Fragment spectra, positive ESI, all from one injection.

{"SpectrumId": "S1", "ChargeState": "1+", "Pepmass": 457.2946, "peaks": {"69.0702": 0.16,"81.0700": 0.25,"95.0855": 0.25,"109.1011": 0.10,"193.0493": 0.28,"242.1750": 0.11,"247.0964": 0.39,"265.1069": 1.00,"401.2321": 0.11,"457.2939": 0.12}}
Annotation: The ion is C28H41O5+. (p = 0.99). RT 6.8 min.
Annotated peaks: m/z 457.2939 precursor; m/z 401.2321 C24H33O5+ loss of C4H8; m/z 265.1069 C14H17O5+ loss of C14H24; m/z 247.0964 C14H15O4+; m/z 193.0493 C10H9O4+; m/z 109.1011 C8H13+; m/z 95.0855 C7H11+; m/z 81.0700 C6H9+; m/z 69.0702 C5H9+

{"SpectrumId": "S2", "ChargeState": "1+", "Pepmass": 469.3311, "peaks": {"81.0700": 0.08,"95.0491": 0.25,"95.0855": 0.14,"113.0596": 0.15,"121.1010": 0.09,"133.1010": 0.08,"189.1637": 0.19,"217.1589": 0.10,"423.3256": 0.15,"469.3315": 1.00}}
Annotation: The ion is C30H45O4+. Class: Prenol lipids. (p = 1.00). RT 6.8 min.
Annotated peaks: m/z 469.3315 precursor; m/z 423.3256 C29H43O2+ loss of CH2O2; m/z 217.1589 C15H21O+; m/z 189.1637 C14H21+; m/z 113.0596 C6H9O2+; m/z 95.0855 C7H11+; m/z 95.0491 C6H7O+; m/z 81.0700 C6H9+

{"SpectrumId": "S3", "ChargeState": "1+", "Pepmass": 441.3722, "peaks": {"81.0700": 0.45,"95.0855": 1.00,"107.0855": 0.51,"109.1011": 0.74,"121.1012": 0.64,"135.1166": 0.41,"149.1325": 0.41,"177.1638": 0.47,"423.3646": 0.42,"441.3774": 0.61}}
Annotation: Level 2: 22-Hydoxy-2-hopen-1-one | C30H48O2 | [M+H]+ | C1CC2(C)C(CCC3C4(C)C(=O)C=CC(C)(C)C4CCC32C)C2(C)CCC(C(C)(C)O)C12. RT 6.8 min.
Annotated peaks: m/z 441.3774 precursor; m/z 177.1638 C13H21+; m/z 149.1325 C11H17+; m/z 109.1011 C8H13+; m/z 107.0855 C8H11+; m/z 95.0855 C7H11+; m/z 81.0700 C6H9+

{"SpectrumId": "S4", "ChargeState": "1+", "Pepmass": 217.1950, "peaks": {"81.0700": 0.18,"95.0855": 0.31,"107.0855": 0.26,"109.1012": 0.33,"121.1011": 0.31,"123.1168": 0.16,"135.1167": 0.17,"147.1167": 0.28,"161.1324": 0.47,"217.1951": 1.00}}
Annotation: The ion is C16H25+. (p = 1.00). RT 6.9 min.
Annotated peaks: m/z 217.1951 precursor; m/z 161.1324 C12H17+ loss of C4H8; m/z 147.1167 C11H15+ loss of C5H10; m/z 123.1168 C9H15+ loss of C7H10; m/z 109.1012 C8H13+ loss of C8H12; m/z 107.0855 C8H11+ loss of C8H14; m/z 95.0855 C7H11+ loss of C9H14; m/z 81.0700 C6H9+ loss of C10H16

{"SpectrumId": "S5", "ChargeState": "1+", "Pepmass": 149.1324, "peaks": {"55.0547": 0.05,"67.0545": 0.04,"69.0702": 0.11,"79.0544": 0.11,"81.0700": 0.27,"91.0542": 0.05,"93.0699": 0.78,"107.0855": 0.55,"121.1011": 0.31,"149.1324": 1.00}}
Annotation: The ion is C11H17+. (p = 1.00). RT 6.9 min.
Annotated peaks: m/z 149.1324 precursor; m/z 107.0855 C8H11+ loss of C3H6; m/z 93.0699 C7H9+ loss of C4H8; m/z 91.0542 C7H7+ loss of C4H10; m/z 81.0700 C6H9+ loss of C5H8; m/z 79.0544 C6H7+ loss of C5H10; m/z 69.0702 C5H9+ loss of C6H8; m/z 67.0545 C5H7+ loss of C6H10; m/z 55.0547 C4H7+ loss of C7H10

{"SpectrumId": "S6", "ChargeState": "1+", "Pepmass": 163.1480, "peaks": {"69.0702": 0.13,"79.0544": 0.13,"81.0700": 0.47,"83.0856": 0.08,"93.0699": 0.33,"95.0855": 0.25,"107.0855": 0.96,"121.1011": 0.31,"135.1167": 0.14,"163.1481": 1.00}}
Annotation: The ion is C12H19+. (p = 1.00). RT 6.9 min.
Annotated peaks: m/z 163.1481 precursor; m/z 107.0855 C8H11+ loss of C4H8; m/z 95.0855 C7H11+ loss of C5H8; m/z 93.0699 C7H9+ loss of C5H10; m/z 83.0856 C6H11+ loss of C6H8; m/z 81.0700 C6H9+ loss of C6H10; m/z 79.0544 C6H7+ loss of C6H12; m/z 69.0702 C5H9+ loss of C7H10

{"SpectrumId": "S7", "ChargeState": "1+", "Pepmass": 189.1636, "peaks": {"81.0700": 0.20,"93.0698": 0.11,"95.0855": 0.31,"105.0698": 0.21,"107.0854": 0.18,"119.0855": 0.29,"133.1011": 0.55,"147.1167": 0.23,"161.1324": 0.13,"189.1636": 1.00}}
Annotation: The ion is C14H21+. (p = 1.00). RT 6.9 min.
Annotated peaks: m/z 189.1636 precursor; m/z 161.1324 C12H17+ loss of C2H4; m/z 147.1167 C11H15+ loss of C3H6; m/z 119.0855 C9H11+ loss of C5H10; m/z 107.0854 C8H11+ loss of C6H10; m/z 105.0698 C8H9+ loss of C6H12; m/z 95.0855 C7H11+ loss of C7H10; m/z 93.0698 C7H9+ loss of C7H12; m/z 81.0700 C6H9+ loss of C8H12

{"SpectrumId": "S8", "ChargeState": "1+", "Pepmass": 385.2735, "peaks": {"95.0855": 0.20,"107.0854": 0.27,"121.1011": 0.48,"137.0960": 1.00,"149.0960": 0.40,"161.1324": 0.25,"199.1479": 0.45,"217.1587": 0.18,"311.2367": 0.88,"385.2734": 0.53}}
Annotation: The ion is C25H37O3+. (p = 0.99). RT 6.9 min.
Annotated peaks: m/z 385.2734 precursor; m/z 311.2367 C22H31O+ loss of C3H6O2; m/z 217.1587 C15H21O+ loss of C10H16O2; m/z 199.1479 C15H19+ loss of C10H18O3; m/z 161.1324 C12H17+; m/z 149.0960 C10H13O+; m/z 137.0960 C9H13O+; m/z 107.0854 C8H11+; m/z 95.0855 C7H11+

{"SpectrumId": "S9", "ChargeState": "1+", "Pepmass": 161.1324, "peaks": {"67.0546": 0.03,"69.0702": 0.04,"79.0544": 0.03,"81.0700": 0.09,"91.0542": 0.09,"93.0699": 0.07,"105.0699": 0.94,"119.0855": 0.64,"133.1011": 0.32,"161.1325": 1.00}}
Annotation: The ion is C12H17+. (p = 0.99). RT 6.9 min.
Annotated peaks: m/z 161.1325 precursor; m/z 119.0855 C9H11+ loss of C3H6; m/z 105.0699 C8H9+ loss of C4H8; m/z 93.0699 C7H9+ loss of C5H8; m/z 91.0542 C7H7+ loss of C5H10; m/z 81.0700 C6H9+ loss of C6H8; m/z 69.0702 C5H9+ loss of C7H8

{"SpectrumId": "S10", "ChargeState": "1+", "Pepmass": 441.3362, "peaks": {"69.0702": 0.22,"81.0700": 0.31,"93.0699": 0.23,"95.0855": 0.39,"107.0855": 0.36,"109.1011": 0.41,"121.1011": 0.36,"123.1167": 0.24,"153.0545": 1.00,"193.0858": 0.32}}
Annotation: The ion is C29H45O3+. (p = 1.00). RT 6.9 min.
Annotated peaks: m/z 193.0858 C11H13O3+; m/z 153.0545 C8H9O3+; m/z 123.1167 C9H15+; m/z 109.1011 C8H13+; m/z 107.0855 C8H11+; m/z 95.0855 C7H11+; m/z 93.0699 C7H9+; m/z 81.0700 C6H9+; m/z 69.0702 C5H9+

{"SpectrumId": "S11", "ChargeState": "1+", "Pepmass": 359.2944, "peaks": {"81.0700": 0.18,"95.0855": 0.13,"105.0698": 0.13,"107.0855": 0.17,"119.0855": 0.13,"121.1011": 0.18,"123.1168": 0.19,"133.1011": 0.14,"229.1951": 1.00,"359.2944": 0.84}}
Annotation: The ion is C24H39O2+. (p = 1.00). RT 6.9 min.
Annotated peaks: m/z 359.2944 precursor; m/z 229.1951 C17H25+ loss of C7H14O2; m/z 123.1168 C9H15+; m/z 119.0855 C9H11+; m/z 107.0855 C8H11+; m/z 105.0698 C8H9+; m/z 95.0855 C7H11+; m/z 81.0700 C6H9+

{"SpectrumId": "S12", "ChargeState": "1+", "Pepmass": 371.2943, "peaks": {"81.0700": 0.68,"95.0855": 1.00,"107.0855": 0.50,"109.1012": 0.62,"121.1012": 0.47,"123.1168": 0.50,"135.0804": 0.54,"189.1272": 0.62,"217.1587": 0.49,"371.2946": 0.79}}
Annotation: The ion is C25H39O2+. (p = 1.00). RT 6.9 min.
Annotated peaks: m/z 371.2946 precursor; m/z 217.1587 C15H21O+ loss of C10H18O; m/z 189.1272 C13H17O+ loss of C12H22O; m/z 135.0804 C9H11O+; m/z 123.1168 C9H15+; m/z 109.1012 C8H13+; m/z 107.0855 C8H11+; m/z 95.0855 C7H11+; m/z 81.0700 C6H9+

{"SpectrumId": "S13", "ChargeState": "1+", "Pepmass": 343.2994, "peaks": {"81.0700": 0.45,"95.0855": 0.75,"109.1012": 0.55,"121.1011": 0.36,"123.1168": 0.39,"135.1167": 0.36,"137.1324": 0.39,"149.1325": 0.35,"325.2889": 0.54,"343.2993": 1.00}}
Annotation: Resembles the [M+H-H2O]+ spectrum of 24(S)-hydroxycholesterol (CC(C)C(O)CCC(C)C1CCC2C3CC=C4CC(O)CCC4(C)C3CCC12C, m/z 385.3465); the precursor differs by -C3H6. That gives C24H39O+. RT 6.9 min.
Annotated peaks: m/z 343.2993 precursor; m/z 325.2889 C24H37+ loss of H2O; m/z 149.1325 C11H17+ loss of C13H22O; m/z 137.1324 C10H17+; m/z 123.1168 C9H15+; m/z 109.1012 C8H13+; m/z 95.0855 C7H11+; m/z 81.0700 C6H9+

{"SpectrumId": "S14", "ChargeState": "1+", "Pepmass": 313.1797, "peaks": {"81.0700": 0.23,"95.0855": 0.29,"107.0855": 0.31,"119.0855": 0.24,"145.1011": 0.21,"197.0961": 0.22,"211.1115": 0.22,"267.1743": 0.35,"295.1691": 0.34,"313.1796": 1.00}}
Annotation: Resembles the [M+H-H2O]+ spectrum of 7-hydroxy-1,4a-dimethyl-9-oxo-7-propan-2-yl-2,3,4,4b,5,6,10,10a-octahydrophenanthrene-1-carboxylic acid (CC(C)C1(O)C=C2C(=O)CC3C(C)(C(=O)O)CCCC3(C)C2CC1, m/z 317.2111); the precursor differs by -H4. That gives C20H25O3+. The scaffold is a hypothesis. RT 7.0 min.
Annotated peaks: m/z 313.1796 precursor; m/z 295.1691 C20H23O2+ loss of H2O; m/z 267.1743 C19H23O+ loss of CH2O2; m/z 211.1115 C15H15O+ loss of C5H10O2; m/z 197.0961 C14H13O+ loss of C6H12O2; m/z 119.0855 C9H11+ loss of C11H14O3; m/z 107.0855 C8H11+; m/z 95.0855 C7H11+; m/z 81.0700 C6H9+

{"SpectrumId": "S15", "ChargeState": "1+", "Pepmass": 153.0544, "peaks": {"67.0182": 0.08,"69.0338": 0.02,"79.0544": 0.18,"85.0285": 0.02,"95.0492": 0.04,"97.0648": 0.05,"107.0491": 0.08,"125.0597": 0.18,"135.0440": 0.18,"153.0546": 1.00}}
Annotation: The ion is C8H9O3+. (p = 1.00). RT 7.0 min.
Annotated peaks: m/z 153.0546 precursor; m/z 135.0440 C8H7O2+ loss of H2O; m/z 125.0597 C7H9O2+ loss of CO; m/z 107.0491 C7H7O+ loss of CH2O2; m/z 97.0648 C6H9O+ loss of C2O2; m/z 95.0492 C6H7O+ loss of C2H2O2; m/z 85.0285 C4H5O2+ loss of C4H4O; m/z 79.0544 C6H7+ loss of C2H2O3; m/z 69.0338 C4H5O+ loss of C4H4O2; m/z 67.0182 C4H3O+ loss of C4H6O2

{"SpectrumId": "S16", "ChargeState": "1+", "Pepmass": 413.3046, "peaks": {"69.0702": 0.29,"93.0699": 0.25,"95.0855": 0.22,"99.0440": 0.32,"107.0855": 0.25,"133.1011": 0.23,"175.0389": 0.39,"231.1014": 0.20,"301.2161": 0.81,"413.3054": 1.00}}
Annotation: The ion is C27H41O3+. (p = 0.93). RT 7.1 min.
Annotated peaks: m/z 413.3054 precursor; m/z 301.2161 C20H29O2+ loss of C7H12O; m/z 231.1014 C14H15O3+ loss of C13H26; m/z 175.0389 C10H7O3+; m/z 107.0855 C8H11+; m/z 99.0440 C5H7O2+; m/z 95.0855 C7H11+; m/z 93.0699 C7H9+; m/z 69.0702 C5H9+

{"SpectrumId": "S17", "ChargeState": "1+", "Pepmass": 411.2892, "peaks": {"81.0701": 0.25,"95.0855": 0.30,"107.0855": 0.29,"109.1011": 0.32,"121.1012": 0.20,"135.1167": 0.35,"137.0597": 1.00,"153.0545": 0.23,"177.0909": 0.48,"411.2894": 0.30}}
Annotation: The ion is C27H39O3+. Class: Prenol lipids. (p = 1.00). RT 7.2 min.
Annotated peaks: m/z 411.2894 precursor; m/z 177.0909 C11H13O2+; m/z 153.0545 C8H9O3+; m/z 137.0597 C8H9O2+; m/z 109.1011 C8H13+; m/z 107.0855 C8H11+; m/z 95.0855 C7H11+; m/z 81.0701 C6H9+

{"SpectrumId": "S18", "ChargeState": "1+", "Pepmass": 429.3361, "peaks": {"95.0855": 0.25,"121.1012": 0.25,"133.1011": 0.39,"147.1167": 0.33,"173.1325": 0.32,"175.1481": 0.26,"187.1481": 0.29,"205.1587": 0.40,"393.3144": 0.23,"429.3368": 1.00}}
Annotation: The ion is C28H45O3+. (p = 0.99). RT 7.2 min.
Annotated peaks: m/z 429.3368 precursor; m/z 393.3144 C28H41O+ loss of 2 H2O; m/z 205.1587 C14H21O+; m/z 187.1481 C14H19+; m/z 175.1481 C13H19+; m/z 173.1325 C13H17+; m/z 147.1167 C11H15+; m/z 95.0855 C7H11+

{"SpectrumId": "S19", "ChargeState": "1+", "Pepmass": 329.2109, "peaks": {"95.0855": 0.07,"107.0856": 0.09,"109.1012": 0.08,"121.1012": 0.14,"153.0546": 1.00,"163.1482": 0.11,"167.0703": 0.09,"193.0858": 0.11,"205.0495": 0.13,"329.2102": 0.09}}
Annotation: The ion is C21H29O3+. (p = 0.99). RT 7.2 min.
Annotated peaks: m/z 329.2102 precursor; m/z 193.0858 C11H13O3+ loss of C10H16; m/z 167.0703 C9H11O3+ loss of C12H18; m/z 163.1482 C12H19+ loss of C9H10O3; m/z 153.0546 C8H9O3+ loss of C13H20; m/z 109.1012 C8H13+; m/z 107.0856 C8H11+; m/z 95.0855 C7H11+
Chance of each structure for C21H28O3 [M+H]+: COC1=CC(=O)C=C(CC2(C)C(C)CCC3C(C)=CCCC32)C1=O (18%); Avarone A, CC1=CCCC2C1(C)CCC(C)C2(C)CC1=CC(=O)C=C(O)C1=O (4%); none of these (78%)

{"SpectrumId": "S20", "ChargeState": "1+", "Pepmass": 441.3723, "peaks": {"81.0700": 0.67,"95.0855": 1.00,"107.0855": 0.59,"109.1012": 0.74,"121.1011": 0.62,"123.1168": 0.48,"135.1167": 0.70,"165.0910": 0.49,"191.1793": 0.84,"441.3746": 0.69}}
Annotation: The ion is C30H49O2+. Class: Prenol lipids. (p = 1.00). RT 7.2 min.
Annotated peaks: m/z 441.3746 precursor; m/z 191.1793 C14H23+; m/z 165.0910 C10H13O2+; m/z 123.1168 C9H15+; m/z 109.1012 C8H13+; m/z 107.0855 C8H11+; m/z 95.0855 C7H11+; m/z 81.0700 C6H9+

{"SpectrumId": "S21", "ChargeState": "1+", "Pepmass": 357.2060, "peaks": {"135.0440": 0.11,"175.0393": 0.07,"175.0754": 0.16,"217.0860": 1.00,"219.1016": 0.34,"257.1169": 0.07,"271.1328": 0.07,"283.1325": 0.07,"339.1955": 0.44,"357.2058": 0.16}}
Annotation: The ion is C22H29O4+. (p = 1.00). RT 7.2 min.
Annotated peaks: m/z 357.2058 precursor; m/z 339.1955 C22H27O3+ loss of H2O; m/z 283.1325 C18H19O3+ loss of C4H10O; m/z 271.1328 C17H19O3+ loss of C5H10O; m/z 257.1169 C16H17O3+ loss of C6H12O; m/z 219.1016 C13H15O3+ loss of C9H14O; m/z 217.0860 C13H13O3+ loss of C9H16O; m/z 175.0754 C11H11O2+ loss of C11H18O2; m/z 175.0393 C10H7O3+ loss of C12H22O; m/z 135.0440 C8H7O2+

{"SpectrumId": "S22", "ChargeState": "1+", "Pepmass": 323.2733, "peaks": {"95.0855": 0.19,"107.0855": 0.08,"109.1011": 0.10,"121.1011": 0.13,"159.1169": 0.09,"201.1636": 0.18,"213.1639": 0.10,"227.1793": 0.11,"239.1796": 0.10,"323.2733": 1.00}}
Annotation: The ion is C24H35+. (p = 0.94). RT 7.3 min.
Annotated peaks: m/z 323.2733 precursor; m/z 239.1796 C18H23+ loss of C6H12; m/z 227.1793 C17H23+ loss of C7H12; m/z 213.1639 C16H21+ loss of C8H14; m/z 201.1636 C15H21+ loss of C9H14; m/z 109.1011 C8H13+; m/z 107.0855 C8H11+; m/z 95.0855 C7H11+

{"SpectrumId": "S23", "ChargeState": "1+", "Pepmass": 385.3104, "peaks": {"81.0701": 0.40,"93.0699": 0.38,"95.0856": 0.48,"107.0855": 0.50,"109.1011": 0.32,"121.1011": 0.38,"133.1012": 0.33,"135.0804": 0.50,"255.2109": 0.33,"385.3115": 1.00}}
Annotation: The ion is C26H41O2+. (p = 1.00). RT 7.3 min.
Annotated peaks: m/z 385.3115 precursor; m/z 255.2109 C19H27+ loss of C7H14O2; m/z 135.0804 C9H11O+; m/z 109.1011 C8H13+; m/z 107.0855 C8H11+; m/z 95.0856 C7H11+; m/z 93.0699 C7H9+; m/z 81.0701 C6H9+

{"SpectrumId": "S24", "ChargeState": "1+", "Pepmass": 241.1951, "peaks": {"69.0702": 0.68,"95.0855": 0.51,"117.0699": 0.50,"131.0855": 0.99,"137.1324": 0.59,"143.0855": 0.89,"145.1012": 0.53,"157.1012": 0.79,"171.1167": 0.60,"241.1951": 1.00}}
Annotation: The ion is C18H25+. (p = 1.00). RT 7.3 min.
Annotated peaks: m/z 241.1951 precursor; m/z 171.1167 C13H15+ loss of C5H10; m/z 157.1012 C12H13+ loss of C6H12; m/z 143.0855 C11H11+ loss of C7H14; m/z 137.1324 C10H17+ loss of C8H8; m/z 131.0855 C10H11+ loss of C8H14; m/z 117.0699 C9H9+ loss of C9H16; m/z 95.0855 C7H11+ loss of C11H14; m/z 69.0702 C5H9+ loss of C13H16

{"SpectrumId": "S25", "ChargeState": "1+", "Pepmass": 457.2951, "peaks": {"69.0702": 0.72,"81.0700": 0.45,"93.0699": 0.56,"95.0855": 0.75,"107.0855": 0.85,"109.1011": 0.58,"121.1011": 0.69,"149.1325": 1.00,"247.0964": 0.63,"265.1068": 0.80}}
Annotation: The ion is C28H41O5+. (p = 0.99). RT 7.3 min.
Annotated peaks: m/z 265.1068 C14H17O5+ loss of C14H24; m/z 247.0964 C14H15O4+; m/z 149.1325 C11H17+; m/z 109.1011 C8H13+; m/z 107.0855 C8H11+; m/z 95.0855 C7H11+; m/z 93.0699 C7H9+; m/z 81.0700 C6H9+; m/z 69.0702 C5H9+

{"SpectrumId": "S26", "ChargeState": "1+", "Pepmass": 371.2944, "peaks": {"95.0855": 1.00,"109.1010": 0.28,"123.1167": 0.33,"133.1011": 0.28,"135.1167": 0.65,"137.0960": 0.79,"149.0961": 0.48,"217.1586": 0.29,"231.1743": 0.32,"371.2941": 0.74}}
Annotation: The ion is C25H39O2+. (p = 1.00). RT 7.3 min.
Annotated peaks: m/z 371.2941 precursor; m/z 231.1743 C16H23O+ loss of C9H16O; m/z 217.1586 C15H21O+ loss of C10H18O; m/z 149.0961 C10H13O+; m/z 137.0960 C9H13O+; m/z 123.1167 C9H15+; m/z 109.1010 C8H13+; m/z 95.0855 C7H11+

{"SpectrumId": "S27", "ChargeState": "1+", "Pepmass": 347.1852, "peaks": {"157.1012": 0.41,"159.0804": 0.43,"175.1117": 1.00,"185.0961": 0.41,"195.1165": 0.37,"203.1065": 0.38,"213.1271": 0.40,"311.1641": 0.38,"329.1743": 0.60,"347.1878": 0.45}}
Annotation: The ion is C20H27O5+. (p = 1.00). RT 7.4 min.
Annotated peaks: m/z 347.1878 precursor; m/z 329.1743 C20H25O4+ loss of H2O; m/z 311.1641 C20H23O3+ loss of 2 H2O; m/z 213.1271 C15H17O+ loss of C5H10O4; m/z 203.1065 C13H15O2+ loss of C7H12O3; m/z 195.1165 C15H15+ loss of C5H12O5; m/z 185.0961 C13H13O+ loss of C7H14O4; m/z 175.1117 C12H15O+ loss of C8H12O4; m/z 159.0804 C11H11O+ loss of C9H16O4; m/z 157.1012 C12H13+ loss of C8H14O5

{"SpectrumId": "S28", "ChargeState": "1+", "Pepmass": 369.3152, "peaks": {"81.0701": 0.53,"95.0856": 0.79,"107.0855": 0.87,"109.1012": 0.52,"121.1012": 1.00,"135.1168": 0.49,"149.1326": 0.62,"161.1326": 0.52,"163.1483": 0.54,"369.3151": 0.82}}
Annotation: The ion is C26H41O+. (p = 0.99). RT 7.4 min.
Annotated peaks: m/z 369.3151 precursor; m/z 163.1483 C12H19+; m/z 161.1326 C12H17+; m/z 149.1326 C11H17+; m/z 109.1012 C8H13+; m/z 107.0855 C8H11+; m/z 95.0856 C7H11+; m/z 81.0701 C6H9+

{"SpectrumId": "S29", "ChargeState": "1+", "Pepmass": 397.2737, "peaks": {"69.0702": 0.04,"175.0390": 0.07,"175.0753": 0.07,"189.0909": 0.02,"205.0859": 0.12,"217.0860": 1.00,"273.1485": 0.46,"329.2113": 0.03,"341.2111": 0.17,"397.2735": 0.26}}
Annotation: The ion is C26H37O3+. (p = 1.00). RT 7.5 min.
Annotated peaks: m/z 397.2735 precursor; m/z 341.2111 C22H29O3+ loss of C4H8; m/z 273.1485 C17H21O3+ loss of C9H16; m/z 217.0860 C13H13O3+ loss of C13H24; m/z 205.0859 C12H13O3+ loss of C14H24; m/z 175.0753 C11H11O2+; m/z 175.0390 C10H7O3+; m/z 69.0702 C5H9+

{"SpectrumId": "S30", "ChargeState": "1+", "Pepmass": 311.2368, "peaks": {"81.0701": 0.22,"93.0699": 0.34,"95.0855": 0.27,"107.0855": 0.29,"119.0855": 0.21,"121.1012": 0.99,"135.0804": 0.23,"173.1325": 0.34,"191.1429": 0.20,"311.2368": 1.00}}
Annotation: The ion is C22H31O+. (p = 0.98). RT 7.5 min.
Annotated peaks: m/z 311.2368 precursor; m/z 191.1429 C13H19O+ loss of C9H12; m/z 173.1325 C13H17+ loss of C9H14O; m/z 135.0804 C9H11O+ loss of C13H20; m/z 119.0855 C9H11+ loss of C13H20O; m/z 107.0855 C8H11+; m/z 95.0855 C7H11+; m/z 93.0699 C7H9+; m/z 81.0701 C6H9+

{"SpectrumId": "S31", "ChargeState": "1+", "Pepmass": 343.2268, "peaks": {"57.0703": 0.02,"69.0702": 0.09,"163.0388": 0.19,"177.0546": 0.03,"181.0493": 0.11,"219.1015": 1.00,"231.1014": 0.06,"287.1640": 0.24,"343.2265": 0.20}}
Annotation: The ion is C22H31O3+. (p = 1.00). RT 7.6 min.
Annotated peaks: m/z 343.2265 precursor; m/z 287.1640 C18H23O3+ loss of C4H8; m/z 231.1014 C14H15O3+ loss of C8H16; m/z 219.1015 C13H15O3+ loss of C9H16; m/z 163.0388 C9H7O3+ loss of C13H24; m/z 69.0702 C5H9+

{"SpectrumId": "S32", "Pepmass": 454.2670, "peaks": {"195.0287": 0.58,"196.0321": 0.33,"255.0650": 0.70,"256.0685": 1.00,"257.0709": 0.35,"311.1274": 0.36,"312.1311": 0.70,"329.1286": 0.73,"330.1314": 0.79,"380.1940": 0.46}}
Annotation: Unassigned. RT 7.6 min.

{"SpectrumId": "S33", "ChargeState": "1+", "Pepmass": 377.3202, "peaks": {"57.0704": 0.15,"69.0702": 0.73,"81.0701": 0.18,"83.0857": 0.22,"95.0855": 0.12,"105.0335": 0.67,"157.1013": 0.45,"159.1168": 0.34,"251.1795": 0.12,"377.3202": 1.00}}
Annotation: The ion is C28H41+. (p = 0.99). RT 7.6 min.
Annotated peaks: m/z 377.3202 precursor; m/z 251.1795 C19H23+ loss of C9H18; m/z 157.1013 C12H13+; m/z 95.0855 C7H11+; m/z 83.0857 C6H11+; m/z 81.0701 C6H9+; m/z 69.0702 C5H9+; m/z 57.0704 C4H9+
Chance of each structure for C28H44O2 [M+H-2H2O]+: CC1=C(C=CC2=CCCC3(C)C2CCC3C(C)C=CC(C)C(C)C)CC(O)CC1O (6%); CC(C)C(C)C=CC(C)C1CCC2C3=C(CCC21C)C1(C)CCC(O)CC1(O)C=C3 (in silico) (5%); none of these (89%)

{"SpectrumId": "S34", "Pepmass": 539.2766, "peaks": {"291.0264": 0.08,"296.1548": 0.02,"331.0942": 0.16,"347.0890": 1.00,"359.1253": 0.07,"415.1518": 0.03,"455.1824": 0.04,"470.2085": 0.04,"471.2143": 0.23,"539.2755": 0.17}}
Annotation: No annotation. RT 7.7 min.

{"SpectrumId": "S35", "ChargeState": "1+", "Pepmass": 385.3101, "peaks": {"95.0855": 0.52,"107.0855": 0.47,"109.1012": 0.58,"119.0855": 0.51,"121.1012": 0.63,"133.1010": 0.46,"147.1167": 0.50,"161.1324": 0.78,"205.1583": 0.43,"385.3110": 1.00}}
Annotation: The ion is C26H41O2+. (p = 1.00). RT 7.7 min.
Annotated peaks: m/z 385.3110 precursor; m/z 205.1583 C14H21O+ loss of C12H20O; m/z 161.1324 C12H17+; m/z 147.1167 C11H15+; m/z 119.0855 C9H11+; m/z 109.1012 C8H13+; m/z 107.0855 C8H11+; m/z 95.0855 C7H11+

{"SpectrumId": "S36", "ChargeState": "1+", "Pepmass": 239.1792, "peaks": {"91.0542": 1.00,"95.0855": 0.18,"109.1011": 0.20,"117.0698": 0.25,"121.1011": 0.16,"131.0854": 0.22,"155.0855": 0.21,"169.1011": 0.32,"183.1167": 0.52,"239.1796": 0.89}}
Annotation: The ion is C18H23+. (p = 0.98). RT 7.7 min.
Annotated peaks: m/z 239.1796 precursor; m/z 183.1167 C14H15+ loss of C4H8; m/z 169.1011 C13H13+ loss of C5H10; m/z 155.0855 C12H11+ loss of C6H12; m/z 131.0854 C10H11+ loss of C8H12; m/z 117.0698 C9H9+ loss of C9H14; m/z 109.1011 C8H13+ loss of C10H10; m/z 95.0855 C7H11+ loss of C11H12; m/z 91.0542 C7H7+ loss of C11H16

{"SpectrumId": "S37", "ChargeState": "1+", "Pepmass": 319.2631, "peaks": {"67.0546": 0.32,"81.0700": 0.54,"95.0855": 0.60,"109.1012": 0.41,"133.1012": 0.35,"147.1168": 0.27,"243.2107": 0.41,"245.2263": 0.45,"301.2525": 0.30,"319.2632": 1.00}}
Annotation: The ion is C21H35O2+. (p = 1.00). RT 7.7 min.
Annotated peaks: m/z 319.2632 precursor; m/z 301.2525 C21H33O+ loss of H2O; m/z 245.2263 C18H29+ loss of C3H6O2; m/z 243.2107 C18H27+ loss of C3H8O2; m/z 147.1168 C11H15+ loss of C10H20O2; m/z 109.1012 C8H13+; m/z 95.0855 C7H11+; m/z 81.0700 C6H9+; m/z 67.0546 C5H7+

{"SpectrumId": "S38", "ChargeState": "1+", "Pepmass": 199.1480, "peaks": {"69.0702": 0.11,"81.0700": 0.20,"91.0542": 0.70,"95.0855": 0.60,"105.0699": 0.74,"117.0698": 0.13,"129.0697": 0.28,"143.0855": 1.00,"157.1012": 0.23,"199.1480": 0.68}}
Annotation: The ion is C15H19+. (p = 1.00). RT 7.8 min.
Annotated peaks: m/z 199.1480 precursor; m/z 157.1012 C12H13+ loss of C3H6; m/z 143.0855 C11H11+ loss of C4H8; m/z 129.0697 C10H9+ loss of C5H10; m/z 117.0698 C9H9+ loss of C6H10; m/z 105.0699 C8H9+ loss of C7H10; m/z 95.0855 C7H11+ loss of C8H8; m/z 91.0542 C7H7+ loss of C8H12; m/z 81.0700 C6H9+ loss of C9H10; m/z 69.0702 C5H9+ loss of C10H10

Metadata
Source given for the study: environmental samples
Mass spectrometer: Q Exactive
Preparation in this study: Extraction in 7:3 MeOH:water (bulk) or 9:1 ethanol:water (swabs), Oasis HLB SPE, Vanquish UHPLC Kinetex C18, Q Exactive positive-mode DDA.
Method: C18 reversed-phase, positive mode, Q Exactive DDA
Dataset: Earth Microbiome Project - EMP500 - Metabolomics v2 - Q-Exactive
